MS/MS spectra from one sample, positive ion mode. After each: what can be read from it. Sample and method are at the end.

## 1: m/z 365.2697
# DOMINANT (above 50% of base peak)
105.070 [C8H9+] 329.246 [C22H33O2+ (2 H2O lost)]
# INTERMEDIATE (10-50%)
79.056 [C6H7+] 81.071 [C6H9+] 83.050 [C5H7O+] 83.090 91.052 93.069 105.054 108.095 117.070 [C9H9+] 121.100 130.071 131.084 133.100 143.086 [C11H11+] 145.100 147.119 [C11H15+] 151.104 158.109 171.118 [C13H15+] 185.141 187.147 188.112 201.137 211.150 213.114 [C11H17O4+] 215.190 251.205 283.254 293.233 303.233 [C20H31O2+ (C2H6O2 lost)] 311.214 311.245 319.260 347.258 [C22H35O3+ (H2O lost)]
Call: Composition C22H37O4+; not identified further. RT = 225 s

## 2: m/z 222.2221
# DOMINANT (above 50% of base peak)
149.134 [C11H17+ (C4H11N lost)]
# INTERMEDIATE (10-50%)
93.070 [C7H9+] 105.045 105.071 [C8H9+] 107.087 [C8H11+] 121.105 135.118 [C10H15+ (C5H13N lost)] 205.198 [C15H25+ (NH3 lost)]
# MINOR (below 10%)
77.037 [C6H5+] 79.054 [C6H7+] 81.069 95.089 106.071 109.070 109.101 [C8H13+] 113.946 119.063 119.092 120.079 122.107 206.198 222.225 [C15H28N+ precursor]
Call: Composition C15H28N+; not identified further. RT = 220 s

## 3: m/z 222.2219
# DOMINANT (above 50% of base peak)
107.087 [C8H11+] 149.134 [C11H17+ (C4H11N lost)]
# INTERMEDIATE (10-50%)
93.072 [C7H9+] 95.050 120.094 121.102 [C9H13+] 135.125 205.195 [C15H25+ (NH3 lost)]
# MINOR (below 10%)
81.071 [C6H9+] 83.088 84.954 91.054 [C7H7+] 105.072 122.103 123.117 [C9H15+ (C6H13N lost)] 136.021 222.218
Call: Composition C15H28N+; not identified further. RT = 224 s

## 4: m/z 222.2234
# DOMINANT (above 50% of base peak)
149.135 [C11H17+ (C4H11N lost)]
# INTERMEDIATE (10-50%)
79.056 [C6H7+] 82.069 91.050 93.071 [C7H9+] 95.085 [C7H11+] 107.087 [C8H11+] 119.064 121.104 123.119 [C9H15+ (C6H13N lost)] 135.118 [C10H15+ (C5H13N lost)] 165.024 205.202
# MINOR (below 10%)
77.037 81.072 [C6H9+] 95.047 105.044 105.073 109.098 122.106 222.224 [C15H28N+ precursor]
Call: Composition C15H28N+; not identified further. RT = 222 s

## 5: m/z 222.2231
# DOMINANT (above 50% of base peak)
149.135 [C11H17+ (C4H11N lost)]
# INTERMEDIATE (10-50%)
79.056 [C6H7+] 91.055 [C7H7+] 93.071 [C7H9+] 95.047 103.085 105.041 105.073 107.084 121.103 [C9H13+] 135.121 205.195 [C15H25+ (NH3 lost)]
# MINOR (below 10%)
80.057 81.071 [C6H9+] 91.039 94.071 106.049 108.090 119.064 121.025 123.117 [C9H15+ (C6H13N lost)] 149.027 149.072 150.140 163.151 168.907 206.195
Call: Composition C15H28N+; not identified further. RT = 226 s

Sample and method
Instrument: Maxis II HD
Run details: material: eicosanoid lipid standards; run type: standard
Data set: Eicosanoid lipid standards collected on the Maxis HD qTOF in positive and negative ionisation mode
